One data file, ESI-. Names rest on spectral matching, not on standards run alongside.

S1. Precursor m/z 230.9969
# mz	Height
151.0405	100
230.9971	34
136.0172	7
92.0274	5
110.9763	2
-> Likely formula C8H8O6S ([M-H]-, ion C8H7O6S-). Estimated probability 1.00.
Structure candidates for C8H8O6S [M-H]-, most likely first: 49% methyl-4-hydroxybenzoate O-sulfate, COC(=O)c1ccc(OS(=O)(=O)O)cc1; 4% Vanillin-4-sulfate, COc1cc(C=O)ccc1OS(=O)(=O)O; 3% COC(=O)c1cccc(OS(=O)(=O)O)c1 (in silico); 44% not listed
Assigned peaks: 151.0405: C8H7O3- (SO3 lost); 230.9971: precursor

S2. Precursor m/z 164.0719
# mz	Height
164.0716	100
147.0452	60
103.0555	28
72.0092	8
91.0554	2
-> Likely formula C9H11NO2 ([M-H]-, ion C9H10NO2-). Estimated probability 0.98.
Structure candidates for C9H11NO2 [M-H]-, most likely first: 32% Phenylalanine, NC(Cc1ccccc1)C(=O)O; 68% not listed
Assigned peaks: 72.0092: C2H2NO2- (C7H8 lost); 103.0555: C8H7- (CH3NO2 lost); 147.0452: C9H7O2- (NH3 lost); 164.0716: precursor

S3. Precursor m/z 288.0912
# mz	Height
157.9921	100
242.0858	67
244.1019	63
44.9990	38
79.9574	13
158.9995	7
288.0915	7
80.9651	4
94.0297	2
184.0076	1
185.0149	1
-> Ion formula probably C12H18NO5S-. Estimated probability 0.85.
Assigned peaks: 44.9990: CHO2-; 157.9921: C5H4NO3S-; 242.0858: C11H16NO3S- (CH2O2 lost); 244.1019: C11H18NO3S- (CO2 lost); 288.0915: precursor

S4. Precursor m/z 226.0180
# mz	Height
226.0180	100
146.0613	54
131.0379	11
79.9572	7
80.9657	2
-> Likely formula C9H9NO4S ([M-H]-, ion C9H8NO4S-). Estimated probability 0.99.
Structure candidates for C9H9NO4S [M-H]-, most likely first: 8% (3-methyl-1H-indol-5-yl) hydrogen sulfate, Cc1c[nH]c2ccc(OS(=O)(=O)O)cc12; 3% Cn1cc(OS(=O)(=O)O)c2ccccc21 (in silico); 89% not listed
Assigned peaks: 80.9657: HO3S-; 131.0379: C8H5NO-•; 146.0613: C9H8NO- (SO3 lost); 226.0180: precursor

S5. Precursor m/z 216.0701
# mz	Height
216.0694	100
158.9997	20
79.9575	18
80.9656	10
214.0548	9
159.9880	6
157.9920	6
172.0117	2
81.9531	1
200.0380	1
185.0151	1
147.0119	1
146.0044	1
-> Likely formula C9H15NO3S ([M-H]-, ion C9H14NO3S-). Estimated probability 0.84.
Assigned peaks: 80.9656: HO3S-; 147.0119: C5H7O3S- (C4H7N lost); 157.9920: C5H4NO3S- (C4H10 lost); 158.9997: C5H5NO3S-•; 200.0380: C8H10NO3S- (CH4 lost); 216.0694: precursor

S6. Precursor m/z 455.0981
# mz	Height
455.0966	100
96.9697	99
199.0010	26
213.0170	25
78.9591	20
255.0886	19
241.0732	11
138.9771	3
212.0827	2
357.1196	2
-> Level 2: flavin mononucleotide | C17H21N4O9P | [M-H]- | OC(COP(=O)(O)O)C(O)C(O)Cn1c2nc(=O)[nH]c(=O)c-2nc2cc(C)c(C)cc21. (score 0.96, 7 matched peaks).
Assigned peaks: 78.9591: O3P- metaphosphate; 96.9697: H2O4P- dihydrogen phosphate; 199.0010: C4H8O7P- from *C(O)C(O)C(O)COP(=O)(O)O; 213.0170: C5H10O7P- from *CC(O)C(O)C(O)COP(=O)(O)O; 241.0732: C12H9N4O2- from *n1c2nc(=O)[nH]c(=O)c-2nc2cc(C)c(C)cc21; 455.0966: precursor

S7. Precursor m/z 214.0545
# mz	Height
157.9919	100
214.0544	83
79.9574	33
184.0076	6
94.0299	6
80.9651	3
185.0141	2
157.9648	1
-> Likely formula C9H13NO3S ([M-H]-, ion C9H12NO3S-). Estimated probability 0.78.
Assigned peaks: 94.0299: C5H4NO-; 157.9919: C5H4NO3S- (C4H8 lost); 184.0076: C7H6NO3S- (C2H6 lost); 214.0544: precursor

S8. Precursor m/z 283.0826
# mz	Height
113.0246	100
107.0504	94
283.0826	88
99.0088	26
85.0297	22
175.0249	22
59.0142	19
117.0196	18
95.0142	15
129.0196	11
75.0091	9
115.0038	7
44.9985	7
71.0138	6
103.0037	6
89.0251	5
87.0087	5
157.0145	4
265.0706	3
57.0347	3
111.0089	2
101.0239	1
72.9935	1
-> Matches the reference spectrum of P-cresol glucuronide. Formula C13H16O7, ion [M-H]-, structure C(=O)(O)C1OC(Oc2ccc(C)cc2)C(O)C(O)C1O. Stereochemistry is not determined. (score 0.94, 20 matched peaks).
Assigned peaks: 57.0347: C3H5O-; 59.0142: C2H3O2-; 71.0138: C3H3O2-; 72.9935: C2HO3-; 75.0091: C2H3O3-; 85.0297: C4H5O2-; 87.0087: C3H3O3-; 89.0251: C3H5O3-; 95.0142: C5H3O2-; 99.0088: C4H3O3-; 101.0239: C4H5O3-; 103.0037: C3H3O4-; 107.0504: C7H7O-; 111.0089: C5H3O3-; 113.0246: C5H5O3-; 115.0038: C4H3O4-; 117.0196: C4H5O4-; 129.0196: C5H5O4-; 157.0145: C6H5O5-; 175.0249: C6H7O6-; 283.0826: precursor

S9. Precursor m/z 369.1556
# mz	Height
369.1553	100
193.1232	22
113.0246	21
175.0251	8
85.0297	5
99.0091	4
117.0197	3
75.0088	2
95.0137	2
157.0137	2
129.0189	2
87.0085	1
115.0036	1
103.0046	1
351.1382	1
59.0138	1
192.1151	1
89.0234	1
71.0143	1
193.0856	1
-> Composition C18H25O8-; not identified further. Estimated probability 1.00.
Assigned peaks: 59.0138: C2H3O2-; 75.0088: C2H3O3-; 85.0297: C4H5O2-; 87.0085: C3H3O3-; 95.0137: C5H3O2-; 99.0091: C4H3O3-; 103.0046: C3H3O4-; 113.0246: C5H5O3-; 115.0036: C4H3O4-; 117.0197: C4H5O4-; 129.0189: C5H5O4-; 157.0137: C6H5O5-; 175.0251: C6H7O6-; 193.1232: C12H17O2-; 369.1553: precursor

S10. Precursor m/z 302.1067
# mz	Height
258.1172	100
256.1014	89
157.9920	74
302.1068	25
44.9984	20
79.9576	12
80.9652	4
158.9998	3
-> Composition C13H20NO5S-; not identified further. Estimated probability 0.93.
Assigned peaks: 44.9984: CHO2-; 157.9920: C5H4NO3S-; 256.1014: C12H18NO3S- (CH2O2 lost); 258.1172: C12H20NO3S- (CO2 lost); 302.1068: precursor

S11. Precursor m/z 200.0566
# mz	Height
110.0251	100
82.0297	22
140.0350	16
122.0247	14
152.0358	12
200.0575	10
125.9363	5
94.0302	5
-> Formula only (level 4): ion C8H10NO5-; adduct uncertain.
Assigned peaks: 82.0297: C4H4NO-; 94.0302: C5H4NO-; 110.0251: C5H4NO2- (C3H6O3 lost); 122.0247: C6H4NO2- (C2H6O3 lost); 140.0350: C6H6NO3- (C2H4O2 lost); 152.0358: C7H6NO3- (CH4O2 lost); 200.0575: precursor

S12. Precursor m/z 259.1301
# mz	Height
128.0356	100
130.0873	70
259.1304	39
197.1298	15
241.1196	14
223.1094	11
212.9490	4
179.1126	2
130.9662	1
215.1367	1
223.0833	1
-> Composition C11H19N2O5-; not identified further. Estimated probability 1.00.
Assigned peaks: 128.0356: C5H6NO3-; 130.0873: C6H12NO2-; 197.1298: C10H17N2O2- (CH2O3 lost); 223.1094: C11H15N2O3- (2 H2O lost); 241.1196: C11H17N2O4- (H2O lost); 259.1304: precursor
